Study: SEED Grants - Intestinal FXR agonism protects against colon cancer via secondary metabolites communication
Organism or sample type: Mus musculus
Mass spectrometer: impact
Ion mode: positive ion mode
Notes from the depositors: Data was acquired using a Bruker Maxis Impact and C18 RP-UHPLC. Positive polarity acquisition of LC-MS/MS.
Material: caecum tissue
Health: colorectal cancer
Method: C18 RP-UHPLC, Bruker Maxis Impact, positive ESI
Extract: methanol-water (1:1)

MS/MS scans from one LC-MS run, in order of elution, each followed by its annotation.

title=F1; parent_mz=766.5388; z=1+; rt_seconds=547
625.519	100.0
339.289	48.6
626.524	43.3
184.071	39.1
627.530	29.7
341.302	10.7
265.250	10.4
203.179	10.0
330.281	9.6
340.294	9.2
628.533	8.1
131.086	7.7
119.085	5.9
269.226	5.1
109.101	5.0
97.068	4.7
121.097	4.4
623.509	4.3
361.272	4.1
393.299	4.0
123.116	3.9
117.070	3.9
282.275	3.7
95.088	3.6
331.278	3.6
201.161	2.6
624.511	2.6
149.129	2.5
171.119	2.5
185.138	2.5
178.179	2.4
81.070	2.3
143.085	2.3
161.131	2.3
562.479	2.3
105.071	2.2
Composition C43H77NO8P+; not identified further. Likely class: Glycerophospholipids.
Annotated peaks: 109.101 C8H13+ | 119.085 C9H11+ | 203.179 C15H23+ | 265.250 C18H33O+ | 269.226 C20H29+ | 339.289 C21H39O3+ | 341.302 C21H41O3+ | 361.272 C23H37O3+ | 393.299 C24H41O4+ | 625.519 C41H69O4+ (C2H8NO4P lost) | 627.530 C41H71O4+ (C2H6NO4P lost)

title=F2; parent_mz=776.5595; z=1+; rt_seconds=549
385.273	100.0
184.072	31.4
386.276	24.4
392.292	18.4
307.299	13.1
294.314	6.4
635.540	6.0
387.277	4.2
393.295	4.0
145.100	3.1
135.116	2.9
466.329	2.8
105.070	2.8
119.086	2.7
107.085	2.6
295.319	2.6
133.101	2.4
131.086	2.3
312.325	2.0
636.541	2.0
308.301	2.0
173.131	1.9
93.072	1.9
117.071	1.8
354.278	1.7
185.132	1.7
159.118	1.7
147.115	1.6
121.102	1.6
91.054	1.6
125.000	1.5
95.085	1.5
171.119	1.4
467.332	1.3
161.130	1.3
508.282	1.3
Composition C45H79NO7P+; not identified further. Likely class: Glycerophospholipids.
Annotated peaks: 184.072 C5H15NO4P+ | 294.314 C20H40N+ | 307.299 C21H39O+ | 635.540 C43H71O3+ (C2H8NO4P lost)

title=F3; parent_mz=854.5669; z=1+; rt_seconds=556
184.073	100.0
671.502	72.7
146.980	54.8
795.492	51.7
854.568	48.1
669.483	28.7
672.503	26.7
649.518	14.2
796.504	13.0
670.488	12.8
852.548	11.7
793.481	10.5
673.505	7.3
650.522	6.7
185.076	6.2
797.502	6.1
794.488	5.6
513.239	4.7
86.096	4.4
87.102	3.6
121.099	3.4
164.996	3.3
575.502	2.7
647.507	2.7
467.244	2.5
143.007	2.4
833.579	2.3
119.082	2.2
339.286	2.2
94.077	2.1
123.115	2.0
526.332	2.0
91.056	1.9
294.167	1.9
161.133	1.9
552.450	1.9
Composition C48H82NNaO8P+; not identified further. Likely class: Glycerophospholipids.
Annotated peaks: 86.096 C5H12N+ | 146.980 C2H5NaO4P+ | 513.239 C27H39NaO6P+ | 795.492 C45H73NaO8P+ (C3H9N lost) | 796.504 C45H74NaO8P+• | 797.502 C45H75NaO8P+ (C3H7N lost) | 854.568 C48H82NNaO8P+ (precursor)

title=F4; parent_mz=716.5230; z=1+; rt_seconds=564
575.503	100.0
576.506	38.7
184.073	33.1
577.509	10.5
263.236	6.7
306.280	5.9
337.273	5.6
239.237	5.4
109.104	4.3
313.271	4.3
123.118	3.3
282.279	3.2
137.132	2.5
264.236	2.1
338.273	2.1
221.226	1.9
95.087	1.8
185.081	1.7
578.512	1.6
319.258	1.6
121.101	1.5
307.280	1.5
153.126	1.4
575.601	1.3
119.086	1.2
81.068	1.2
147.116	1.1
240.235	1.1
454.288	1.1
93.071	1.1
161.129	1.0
Composition C39H75NO8P+; not identified further. Likely class: Glycerophospholipids.
Annotated peaks: 184.073 C5H15NO4P+ | 239.237 C16H31O+ | 263.236 C18H31O+ | 306.280 C20H36NO+ | 313.271 C19H37O3+ | 337.273 C21H37O3+ | 575.503 C37H67O4+ (C2H8NO4P lost)

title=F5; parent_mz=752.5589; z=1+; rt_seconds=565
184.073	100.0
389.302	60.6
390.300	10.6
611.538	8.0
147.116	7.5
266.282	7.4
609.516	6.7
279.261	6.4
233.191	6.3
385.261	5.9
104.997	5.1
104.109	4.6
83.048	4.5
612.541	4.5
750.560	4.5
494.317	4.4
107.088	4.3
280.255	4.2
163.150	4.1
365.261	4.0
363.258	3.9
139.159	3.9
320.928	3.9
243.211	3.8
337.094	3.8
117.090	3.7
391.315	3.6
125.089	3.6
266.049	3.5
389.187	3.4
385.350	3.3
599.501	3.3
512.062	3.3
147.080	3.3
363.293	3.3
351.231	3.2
Best ion formula, uncertain: C43H79NO7P+. Likely class: Glycerophospholipids.
Annotated peaks: 83.048 C5H7O+ | 147.116 C11H15+ | 184.073 C5H15NO4P+ | 266.282 C18H36N+ | 389.302 C25H41O3+ | 390.300 C24H40NO3+ | 611.538 C41H71O3+ (C2H8NO4P lost)

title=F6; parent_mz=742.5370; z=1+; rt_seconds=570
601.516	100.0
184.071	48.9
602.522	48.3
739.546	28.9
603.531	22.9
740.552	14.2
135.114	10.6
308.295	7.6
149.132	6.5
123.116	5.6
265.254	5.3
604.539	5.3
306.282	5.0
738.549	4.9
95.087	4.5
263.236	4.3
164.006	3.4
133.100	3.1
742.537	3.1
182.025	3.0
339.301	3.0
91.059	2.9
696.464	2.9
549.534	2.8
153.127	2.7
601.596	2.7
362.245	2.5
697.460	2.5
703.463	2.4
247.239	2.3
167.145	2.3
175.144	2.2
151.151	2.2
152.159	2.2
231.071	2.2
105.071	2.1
Composition C41H77NO8P+; not identified further. Likely class: Glycerophospholipids.
Annotated peaks: 123.116 C9H15+ | 149.132 C11H17+ | 184.071 C5H15NO4P+ | 263.236 C18H31O+ | 308.295 C20H38NO+ | 601.516 C39H69O4+ (C2H8NO4P lost) | 603.531 C39H71O4+ (C2H6NO4P lost) | 742.537 C41H77NO8P+ (precursor)

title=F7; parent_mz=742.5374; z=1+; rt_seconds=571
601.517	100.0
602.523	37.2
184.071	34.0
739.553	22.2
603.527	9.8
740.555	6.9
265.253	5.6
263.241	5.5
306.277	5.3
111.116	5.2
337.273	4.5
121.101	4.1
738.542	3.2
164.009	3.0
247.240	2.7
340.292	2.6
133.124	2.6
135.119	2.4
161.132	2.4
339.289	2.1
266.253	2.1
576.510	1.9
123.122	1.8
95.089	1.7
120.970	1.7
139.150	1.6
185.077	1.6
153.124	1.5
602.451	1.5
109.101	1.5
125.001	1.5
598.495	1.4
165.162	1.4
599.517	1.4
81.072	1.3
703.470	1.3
Composition C41H77NO8P+; not identified further. Likely class: Glycerophospholipids.
Annotated peaks: 111.116 C8H15+ | 121.101 C9H13+ | 184.071 C5H15NO4P+ | 265.253 C18H33O+ | 306.277 C20H36NO+ | 337.273 C21H37O3+ | 601.517 C39H69O4+ (C2H8NO4P lost)

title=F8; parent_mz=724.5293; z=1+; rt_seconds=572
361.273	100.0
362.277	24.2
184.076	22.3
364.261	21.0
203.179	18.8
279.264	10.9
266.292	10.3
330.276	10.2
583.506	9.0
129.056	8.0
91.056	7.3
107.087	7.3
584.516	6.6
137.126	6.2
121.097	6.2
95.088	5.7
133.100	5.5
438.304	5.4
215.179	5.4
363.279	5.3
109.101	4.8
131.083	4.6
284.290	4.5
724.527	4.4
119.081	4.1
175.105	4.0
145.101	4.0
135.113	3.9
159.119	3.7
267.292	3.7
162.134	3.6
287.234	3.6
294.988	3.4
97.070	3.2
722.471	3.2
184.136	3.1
Composition C41H75NO7P+; not identified further. Likely class: Glycerophospholipids.
Annotated peaks: 109.101 C8H13+ | 133.100 C10H13+ | 184.076 C12H10NO+ | 203.179 C15H23+ | 215.179 C16H23+ | 361.273 C23H37O3+ | 583.506 C39H67O3+ (C2H8NO4P lost) | 584.516 C35H71NO3P+ (C6H4O4 lost) | 724.527 C41H75NO7P+ (precursor)

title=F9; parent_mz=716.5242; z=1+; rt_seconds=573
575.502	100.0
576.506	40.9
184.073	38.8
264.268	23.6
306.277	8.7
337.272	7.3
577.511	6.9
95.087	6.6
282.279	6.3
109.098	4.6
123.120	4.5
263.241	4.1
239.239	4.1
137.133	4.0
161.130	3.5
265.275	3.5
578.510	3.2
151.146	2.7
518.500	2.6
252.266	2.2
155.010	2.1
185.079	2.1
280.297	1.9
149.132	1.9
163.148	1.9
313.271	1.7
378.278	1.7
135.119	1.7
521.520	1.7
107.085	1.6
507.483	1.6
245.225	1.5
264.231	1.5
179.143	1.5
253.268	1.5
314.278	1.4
Composition C39H75NO8P+; not identified further. Likely class: Glycerophospholipids.
Annotated peaks: 137.133 C10H17+ | 184.073 C5H15NO4P+ | 264.268 C18H34N+ | 282.279 C18H36NO+ | 306.277 C20H36NO+ | 337.272 C21H37O3+ | 575.502 C37H67O4+ (C2H8NO4P lost)

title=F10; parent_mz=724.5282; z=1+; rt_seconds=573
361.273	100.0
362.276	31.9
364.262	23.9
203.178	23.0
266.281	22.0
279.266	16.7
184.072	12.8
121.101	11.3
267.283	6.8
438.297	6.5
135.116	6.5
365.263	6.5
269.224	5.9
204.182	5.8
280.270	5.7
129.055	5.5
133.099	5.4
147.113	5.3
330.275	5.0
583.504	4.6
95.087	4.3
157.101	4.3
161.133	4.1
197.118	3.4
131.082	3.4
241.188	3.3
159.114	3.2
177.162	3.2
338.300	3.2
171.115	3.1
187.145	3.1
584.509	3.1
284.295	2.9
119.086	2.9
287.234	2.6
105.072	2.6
Composition C41H75NO7P+; not identified further. Likely class: Glycerophospholipids.
Annotated peaks: 121.101 C9H13+ | 129.055 C6H9O3+ | 135.116 C10H15+ | 157.101 C12H13+ | 184.072 C5H15NO4P+ | 203.178 C15H23+ | 269.224 C20H29+ | 279.266 C19H35O+ | 361.273 C23H37O3+ | 438.297 C21H45NO6P+ | 583.504 C39H67O3+ (C2H8NO4P lost)

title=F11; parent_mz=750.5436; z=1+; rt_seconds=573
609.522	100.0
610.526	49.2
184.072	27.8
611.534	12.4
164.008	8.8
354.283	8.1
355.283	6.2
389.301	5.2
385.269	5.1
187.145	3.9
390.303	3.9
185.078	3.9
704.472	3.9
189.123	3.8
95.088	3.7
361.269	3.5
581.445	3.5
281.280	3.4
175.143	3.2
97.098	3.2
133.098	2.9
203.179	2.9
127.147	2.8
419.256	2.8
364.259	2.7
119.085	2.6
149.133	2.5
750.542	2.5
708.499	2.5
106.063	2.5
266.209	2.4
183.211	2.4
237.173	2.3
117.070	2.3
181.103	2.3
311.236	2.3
Composition C43H77NO7P+; not identified further. Likely class: Glycerophospholipids.
Annotated peaks: 184.072 C5H15NO4P+ | 355.283 C21H39O4+ | 385.269 C18H42O6P+ | 389.301 C25H41O3+ | 609.522 C41H69O3+ (C2H8NO4P lost) | 750.542 C43H77NO7P+ (precursor)

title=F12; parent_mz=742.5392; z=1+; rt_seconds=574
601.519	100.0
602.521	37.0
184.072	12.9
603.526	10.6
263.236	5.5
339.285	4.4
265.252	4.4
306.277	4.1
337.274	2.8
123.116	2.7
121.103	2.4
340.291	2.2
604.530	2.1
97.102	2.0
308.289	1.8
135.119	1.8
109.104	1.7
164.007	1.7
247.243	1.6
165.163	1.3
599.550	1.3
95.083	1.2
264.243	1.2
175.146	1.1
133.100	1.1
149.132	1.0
Composition C41H77NO8P+; not identified further. Likely class: Glycerophospholipids.
Annotated peaks: 184.072 C5H15NO4P+ | 263.236 C18H31O+ | 265.252 C18H33O+ | 306.277 C20H36NO+ | 601.519 C39H69O4+ (C2H8NO4P lost)
